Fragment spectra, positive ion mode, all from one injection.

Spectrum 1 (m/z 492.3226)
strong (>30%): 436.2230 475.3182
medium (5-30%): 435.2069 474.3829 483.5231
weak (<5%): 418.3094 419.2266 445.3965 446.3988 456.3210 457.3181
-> The ion is C28H47NO4P+. Another ion of the same compound would help confirm this. Estimated probability 0.92. RT = 21.6 min.
Peak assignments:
  475.3182 C28H46NO3P+•

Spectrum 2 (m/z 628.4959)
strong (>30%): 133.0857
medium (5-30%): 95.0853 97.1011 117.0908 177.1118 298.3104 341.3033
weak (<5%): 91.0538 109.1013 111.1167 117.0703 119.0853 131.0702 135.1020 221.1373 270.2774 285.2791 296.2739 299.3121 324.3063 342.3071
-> C32H70NO10+; most likely C32H66O10 as [M+NH4]+. No structure assigned. Estimated probability 0.97. RT = 19.9 min.
Peak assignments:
  95.0853 C7H11+
  97.1011 C7H13+
  111.1167 C8H15+
  117.0908 C6H13O2+
  119.0853 C9H11+
  133.0857 C6H13O3+
  177.1118 C8H17O4+
  298.3104 C19H40NO+
  341.3033 C21H41O3+
Candidates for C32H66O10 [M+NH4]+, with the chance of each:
  CCCCCCCCCCCCCCOCCOCCOCCOCCOCCOCCOCCOCCOCCO, p=0.43
  not listed, p=0.57

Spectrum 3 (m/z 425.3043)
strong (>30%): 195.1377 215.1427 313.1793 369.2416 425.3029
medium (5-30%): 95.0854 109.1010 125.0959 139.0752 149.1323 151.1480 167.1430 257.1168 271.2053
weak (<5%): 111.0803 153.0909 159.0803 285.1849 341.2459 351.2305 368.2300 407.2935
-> The ion is C28H41O3+. Estimated probability 0.93. RT = 23.9 min.
Peak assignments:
  95.0854 C7H11+
  109.1010 C8H13+
  125.0959 C8H13O+
  139.0752 C8H11O2+
  149.1323 C11H17+
  151.1480 C11H19+
  167.1430 C11H19O+
  195.1377 C12H19O2+
  215.1427 C15H19O+
  257.1168 C16H17O3+
  271.2053 C19H27O+
  313.1793 C20H25O3+
  341.2459 C23H33O2+ (loss of C5H8O)
  369.2416 C24H33O3+ (loss of C4H8)
  425.3029 C28H41O3+ (precursor)

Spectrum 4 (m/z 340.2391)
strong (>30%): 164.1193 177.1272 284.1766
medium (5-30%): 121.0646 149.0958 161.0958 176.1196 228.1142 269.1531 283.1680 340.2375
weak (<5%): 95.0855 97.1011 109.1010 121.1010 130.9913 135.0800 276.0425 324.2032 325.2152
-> [M]+, C23H32O2, Cc1cc(Cc2cc(C)cc(C(C)(C)C)c2O)c(O)c(C(C)(C)C)c1, 2,2`-Methylenebis(6-tert-butyl-p-cresol) [level 2]. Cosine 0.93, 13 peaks. RT = 23.1 min.
Peak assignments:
  121.0646 C8H9O+
  135.0800 C9H11O+
  149.0958 C10H13O+
  161.0958 C11H13O+
  164.1193 C11H16O+•
  177.1272 C12H17O+ from *Cc1cc(C)cc(C(C)(C)C)c1O
  228.1142 C15H16O2+•
  269.1531 C18H21O2+ (loss of C5H11)
  283.1680 C19H23O2+ from *c1cc(C)cc(Cc2cc(C)cc(C(C)(C)C)c2O)c1O
  284.1766 C19H24O2+•
  325.2152 C22H29O2+ (loss of CH3)
  340.2375 C23H32O2+ (precursor)

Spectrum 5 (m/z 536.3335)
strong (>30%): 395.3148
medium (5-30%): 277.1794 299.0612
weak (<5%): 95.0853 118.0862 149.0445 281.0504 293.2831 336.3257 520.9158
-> The ion is C26H51NO8P+. Estimated probability 1.00. RT = 21.9 min.
Peak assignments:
  277.1794 C17H25O3+
  395.3148 C24H43O4+

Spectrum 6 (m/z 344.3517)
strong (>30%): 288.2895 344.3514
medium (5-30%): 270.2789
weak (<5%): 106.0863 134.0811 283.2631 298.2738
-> The ion is C21H46NO2+. Estimated probability 0.97. RT = 23.9 min.
Peak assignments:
  270.2789 C17H36NO+ (loss of C4H10O)
  288.2895 C17H38NO2+ (loss of C4H8)
  344.3514 C21H46NO2+ (precursor)

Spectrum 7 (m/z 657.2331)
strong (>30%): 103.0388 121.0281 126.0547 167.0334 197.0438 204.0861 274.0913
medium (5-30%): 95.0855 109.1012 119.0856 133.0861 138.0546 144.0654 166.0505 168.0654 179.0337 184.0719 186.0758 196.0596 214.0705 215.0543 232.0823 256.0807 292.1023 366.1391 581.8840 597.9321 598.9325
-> The ion is C25H41N2O18+. Estimated probability 1.00. RT = 22.4 min.
Peak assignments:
  95.0855 C7H11+
  103.0388 C4H7O3+
  109.1012 C8H13+
  119.0856 C9H11+
  121.0281 C7H5O2+
  126.0547 C6H8NO2+
  133.0861 C6H13O3+
  138.0546 C7H8NO2+
  144.0654 C6H10NO3+
  166.0505 C8H8NO3+
  167.0334 C8H7O4+
  168.0654 C8H10NO3+
  179.0337 C9H7O4+
  186.0758 C8H12NO4+
  196.0596 C9H10NO4+
  197.0438 C9H9O5+
  204.0861 C8H14NO5+
  214.0705 C9H12NO5+
  215.0543 C9H11O6+
  232.0823 C9H14NO6+
  256.0807 C11H14NO6+
  274.0913 C11H16NO7+
  292.1023 C11H18NO8+
  366.1391 C14H24NO10+

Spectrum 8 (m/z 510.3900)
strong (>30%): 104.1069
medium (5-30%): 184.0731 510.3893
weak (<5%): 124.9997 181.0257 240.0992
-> LPC O-18:0, C26H56NO6P, [M+H]+ (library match). RT = 23.2 min.
Peak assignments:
  104.1069 C5H14NO+
  124.9997 C2H6O4P+
  181.0257 C5H10O5P+
  184.0731 C5H15NO4P+
  240.0992 C8H19NO5P+
  510.3893 C26H57NO6P+ (precursor)

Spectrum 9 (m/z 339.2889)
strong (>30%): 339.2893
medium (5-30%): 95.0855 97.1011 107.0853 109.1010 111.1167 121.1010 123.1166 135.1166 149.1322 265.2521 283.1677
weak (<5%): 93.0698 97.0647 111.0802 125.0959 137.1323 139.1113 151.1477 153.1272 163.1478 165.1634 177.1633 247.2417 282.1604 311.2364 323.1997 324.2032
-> The ion is C21H39O3+. Estimated probability 1.00. RT = 23.8 min.
Peak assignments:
  93.0698 C7H9+
  95.0855 C7H11+
  97.0647 C6H9O+
  97.1011 C7H13+
  107.0853 C8H11+
  109.1010 C8H13+
  111.0802 C7H11O+
  111.1167 C8H15+
  121.1010 C9H13+
  123.1166 C9H15+
  125.0959 C8H13O+
  135.1166 C10H15+
  137.1323 C10H17+
  139.1113 C9H15O+
  149.1322 C11H17+
  151.1477 C11H19+
  153.1272 C10H17O+
  163.1478 C12H19+
  165.1634 C12H21+
  177.1633 C13H21+
  247.2417 C18H31+ (loss of C3H8O3)
  265.2521 C18H33O+ (loss of C3H6O2)
  339.2893 C21H39O3+ (precursor)

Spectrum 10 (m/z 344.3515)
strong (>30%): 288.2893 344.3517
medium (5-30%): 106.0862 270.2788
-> The ion is C21H46NO2+. Estimated probability 0.97. RT = 22.8 min.
Peak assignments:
  270.2788 C17H36NO+ (loss of C4H10O)
  288.2893 C17H38NO2+ (loss of C4H8)
  344.3517 C21H46NO2+ (precursor)

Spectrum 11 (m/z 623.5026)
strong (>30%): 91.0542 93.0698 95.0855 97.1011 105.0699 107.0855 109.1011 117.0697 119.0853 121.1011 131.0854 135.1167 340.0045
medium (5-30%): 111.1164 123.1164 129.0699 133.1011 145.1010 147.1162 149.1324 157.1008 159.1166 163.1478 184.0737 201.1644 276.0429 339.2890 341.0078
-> C41H67O4+; most likely C41H68O5 as [M+H-H2O]+. No structure assigned. Estimated probability 0.93. RT = 23.5 min.
Peak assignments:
  91.0542 C7H7+
  93.0698 C7H9+
  95.0855 C7H11+
  97.1011 C7H13+
  105.0699 C8H9+
  107.0855 C8H11+
  109.1011 C8H13+
  111.1164 C8H15+
  117.0697 C9H9+
  119.0853 C9H11+
  121.1011 C9H13+
  123.1164 C9H15+
  129.0699 C10H9+
  131.0854 C10H11+
  133.1011 C10H13+
  135.1167 C10H15+
  145.1010 C11H13+
  147.1162 C11H15+
  149.1324 C11H17+
  157.1008 C12H13+
  159.1166 C12H15+
  163.1478 C12H19+
  201.1644 C15H21+
  339.2890 C21H39O3+

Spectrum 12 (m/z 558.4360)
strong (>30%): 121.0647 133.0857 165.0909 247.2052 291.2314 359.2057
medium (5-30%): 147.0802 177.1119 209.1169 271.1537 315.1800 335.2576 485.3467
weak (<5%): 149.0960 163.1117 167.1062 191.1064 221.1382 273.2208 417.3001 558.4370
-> C31H60NO7+; most likely C31H56O7 as [M+NH4]+. No structure assigned. Estimated probability 0.94. RT = 20.2 min.
Peak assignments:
  121.0647 C8H9O+
  147.0802 C10H11O+
  165.0909 C10H13O2+
  209.1169 C12H17O3+
  247.2052 C17H27O+
  271.1537 C14H23O5+
  291.2314 C19H31O2+
  315.1800 C16H27O6+
  359.2057 C18H31O7+
  485.3467 C27H49O7+ (loss of C4H11N)
  558.4370 C31H60NO7+ (precursor)

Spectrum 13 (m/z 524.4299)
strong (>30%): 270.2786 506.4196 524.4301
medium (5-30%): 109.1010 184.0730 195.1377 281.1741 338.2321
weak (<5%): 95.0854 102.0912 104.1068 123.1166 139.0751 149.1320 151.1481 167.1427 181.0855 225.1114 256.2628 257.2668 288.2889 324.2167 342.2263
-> Best ion formula, uncertain: C31H58NO5+. Estimated probability 0.77. RT = 24.1 min.
Peak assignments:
  95.0854 C7H11+
  102.0912 C5H12NO+
  104.1068 C5H14NO+
  109.1010 C8H13+
  139.0751 C8H11O2+
  149.1320 C11H17+
  151.1481 C11H19+
  184.0730 C9H12O4+•
  195.1377 C12H19O2+
  225.1114 C12H17O4+
  270.2786 C17H36NO+
  281.1741 C16H25O4+
  324.2167 C18H30NO4+
  338.2321 C19H32NO4+
  342.2263 C18H32NO5+
  506.4196 C31H56NO4+ (loss of H2O)
  524.4301 C31H58NO5+ (precursor)

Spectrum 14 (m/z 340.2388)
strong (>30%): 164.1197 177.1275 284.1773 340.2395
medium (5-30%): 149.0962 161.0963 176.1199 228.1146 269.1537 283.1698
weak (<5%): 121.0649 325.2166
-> [M]+ of 2,2`-Methylenebis(6-tert-butyl-p-cresol) (C23H32O2); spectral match. Cc1cc(Cc2cc(C)cc(C(C)(C)C)c2O)c(O)c(C(C)(C)C)c1. RT = 21.4 min.
Peak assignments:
  121.0649 C8H9O+
  149.0962 C10H13O+
  161.0963 C11H13O+
  164.1197 C11H16O+•
  177.1275 C12H17O+ from *Cc1cc(C)cc(C(C)(C)C)c1O
  228.1146 C15H16O2+•
  269.1537 C18H21O2+ (loss of C5H11)
  283.1698 C19H23O2+ from *c1cc(C)cc(Cc2cc(C)cc(C(C)(C)C)c2O)c1O
  284.1773 C19H24O2+•
  325.2166 C22H29O2+ (loss of CH3)
  340.2395 C23H32O2+ (precursor)

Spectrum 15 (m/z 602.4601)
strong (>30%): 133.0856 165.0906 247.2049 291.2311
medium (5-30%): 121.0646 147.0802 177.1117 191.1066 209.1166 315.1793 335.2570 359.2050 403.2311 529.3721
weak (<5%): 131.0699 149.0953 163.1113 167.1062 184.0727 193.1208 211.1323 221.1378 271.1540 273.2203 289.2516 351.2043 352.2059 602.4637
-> C33H64NO8+; most likely C33H60O8 as [M+NH4]+. No structure assigned. Estimated probability 0.94. RT = 19.7 min.
Peak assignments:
  121.0646 C8H9O+
  131.0699 C6H11O3+
  147.0802 C10H11O+
  165.0906 C10H13O2+
  191.1066 C12H15O2+
  209.1166 C12H17O3+
  247.2049 C17H27O+
  291.2311 C19H31O2+
  315.1793 C16H27O6+
  359.2050 C18H31O7+
  403.2311 C20H35O8+
  529.3721 C29H53O8+ (loss of C4H11N)
  602.4637 C33H64NO8+ (precursor)

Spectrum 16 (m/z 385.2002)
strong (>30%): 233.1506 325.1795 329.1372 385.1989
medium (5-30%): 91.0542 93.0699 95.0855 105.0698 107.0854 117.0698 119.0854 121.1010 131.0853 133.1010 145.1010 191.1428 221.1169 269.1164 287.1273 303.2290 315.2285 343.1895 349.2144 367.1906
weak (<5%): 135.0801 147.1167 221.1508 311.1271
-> The ion is C23H29O5+. Estimated probability 0.99. RT = 22.5 min.
Peak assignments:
  91.0542 C7H7+
  93.0699 C7H9+
  95.0855 C7H11+
  105.0698 C8H9+
  107.0854 C8H11+
  117.0698 C9H9+
  119.0854 C9H11+
  121.1010 C9H13+
  131.0853 C10H11+
  133.1010 C10H13+
  135.0801 C9H11O+
  145.1010 C11H13+
  147.1167 C11H15+
  191.1428 C13H19O+
  221.1169 C13H17O3+
  269.1164 C17H17O3+
  287.1273 C17H19O4+ (loss of C6H10O)
  311.1271 C19H19O4+ (loss of C4H10O)
  325.1795 C21H25O3+ (loss of C2H4O2)
  329.1372 C19H21O5+ (loss of C4H8)
  343.1895 C21H27O4+ (loss of C2H2O)
  367.1906 C23H27O4+ (loss of H2O)
  385.1989 C23H29O5+ (precursor)

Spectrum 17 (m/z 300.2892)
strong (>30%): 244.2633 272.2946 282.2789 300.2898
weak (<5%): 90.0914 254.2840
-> C18H38NO2+; most likely C18H37NO2 as [M+H]+. No structure assigned. Estimated probability 0.99. RT = 21.0 min.
Peak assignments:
  244.2633 C15H34NO+ (loss of C3H4O)
  272.2946 C17H38NO+ (loss of CO)
  282.2789 C18H36NO+ (loss of H2O)
  300.2898 C18H38NO2+ (precursor)

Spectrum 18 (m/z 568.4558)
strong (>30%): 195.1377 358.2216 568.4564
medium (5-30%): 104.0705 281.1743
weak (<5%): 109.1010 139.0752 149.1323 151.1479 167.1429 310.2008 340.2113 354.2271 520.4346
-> Best ion formula, uncertain: C33H62NO6+. Estimated probability 0.54. RT = 23.2 min.
Peak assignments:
  104.0705 C4H10NO2+
  109.1010 C8H13+
  139.0752 C8H11O2+
  151.1479 C11H19+
  195.1377 C12H19O2+
  281.1743 C16H25O4+
  310.2008 C17H28NO4+
  340.2113 C18H30NO5+
  358.2216 C18H32NO6+
  520.4346 C32H58NO4+ (loss of CH4O2)
  568.4564 C33H62NO6+ (precursor)

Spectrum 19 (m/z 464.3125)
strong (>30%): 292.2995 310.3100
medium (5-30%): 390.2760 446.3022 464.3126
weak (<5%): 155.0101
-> Lipid LPE O-18:2 (C23H46NO6P, [M+H]+); chains and positions are not fixed. Estimated probability 0.95. RT = 20.3 min.
Peak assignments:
  292.2995 C20H38N+
  310.3100 C20H40NO+
  390.2760 C20H41NO4P+ (loss of C3H6O2)
  446.3022 C23H45NO5P+ (loss of H2O)
  464.3126 C23H47NO6P+ (precursor)

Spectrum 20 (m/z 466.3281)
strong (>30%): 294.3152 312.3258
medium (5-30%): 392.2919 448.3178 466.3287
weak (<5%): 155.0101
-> C23H49NO6P+; most likely C23H48NO6P as [M+H]+. No structure assigned. Likely class: Glycerophospholipids. Estimated probability 0.98. RT = 23.3 min.
Peak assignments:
  294.3152 C20H40N+
  312.3258 C20H42NO+
  392.2919 C20H43NO4P+ (loss of C3H6O2)
  448.3178 C23H47NO5P+ (loss of H2O)
  466.3287 C23H49NO6P+ (precursor)

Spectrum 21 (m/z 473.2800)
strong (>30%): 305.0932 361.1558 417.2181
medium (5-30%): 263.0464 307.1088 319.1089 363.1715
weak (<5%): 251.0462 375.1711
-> C28H42O4P+; most likely C28H41O4P as [M+H]+. No structure assigned. Likely class: Organic phosphoric acids and derivatives. Estimated probability 0.90. RT = 23.8 min.
Peak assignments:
  263.0464 C13H12O4P+
  305.0932 C16H18O4P+
  307.1088 C16H20O4P+
  319.1089 C17H20O4P+
  361.1558 C20H26O4P+
  363.1715 C20H28O4P+
  417.2181 C24H34O4P+ (loss of C4H8)
Candidates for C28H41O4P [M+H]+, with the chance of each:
  CC(C)(C)c1cc2c(c(C(C)(C)C)c1)OP(=O)(O)Oc1c-2cc(C(C)(C)C)cc1C(C)(C)C, p=0.49
  CCCc1cc2c(c(C(C)(C)C)c1)OP(=O)(O)Oc1c(cc(CCC)cc1C(C)(C)C)CC2, p=0.03
  not listed, p=0.48

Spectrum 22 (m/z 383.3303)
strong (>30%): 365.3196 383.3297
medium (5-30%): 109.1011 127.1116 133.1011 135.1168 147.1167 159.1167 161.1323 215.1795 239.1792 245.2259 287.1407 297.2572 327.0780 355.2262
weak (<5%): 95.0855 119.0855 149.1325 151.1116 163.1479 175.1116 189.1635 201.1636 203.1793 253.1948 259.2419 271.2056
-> The ion is C27H43O+. Estimated probability 0.98. RT = 21.2 min.
Peak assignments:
  95.0855 C7H11+
  109.1011 C8H13+
  119.0855 C9H11+
  127.1116 C8H15O+
  133.1011 C10H13+
  135.1168 C10H15+
  147.1167 C11H15+
  149.1325 C11H17+
  151.1116 C10H15O+
  159.1167 C12H15+
  161.1323 C12H17+
  163.1479 C12H19+
  175.1116 C12H15O+
  189.1635 C14H21+
  201.1636 C15H21+
  203.1793 C15H23+
  215.1795 C16H23+
  239.1792 C18H23+
  245.2259 C18H29+
  253.1948 C19H25+
  259.2419 C19H31+
  271.2056 C19H27O+
  297.2572 C22H33+ (loss of C5H10O)
  365.3196 C27H41+ (loss of H2O)
  383.3297 C27H43O+ (precursor)

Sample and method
Organism: Homo sapiens
Acquired on: LTQ Orbitrap Velos
Study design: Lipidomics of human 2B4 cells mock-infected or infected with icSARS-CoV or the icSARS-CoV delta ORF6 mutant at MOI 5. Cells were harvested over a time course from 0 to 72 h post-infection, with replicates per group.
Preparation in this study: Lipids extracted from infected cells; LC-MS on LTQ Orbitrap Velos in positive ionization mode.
Time: 60 h post-infection
Strain: 2B4
Material: cells
Dose: MOI 5
Treatment: icSARS-CoV delta ORF6 mutant infection
Method: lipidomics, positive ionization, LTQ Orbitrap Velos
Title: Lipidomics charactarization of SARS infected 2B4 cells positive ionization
Tags: proteomics
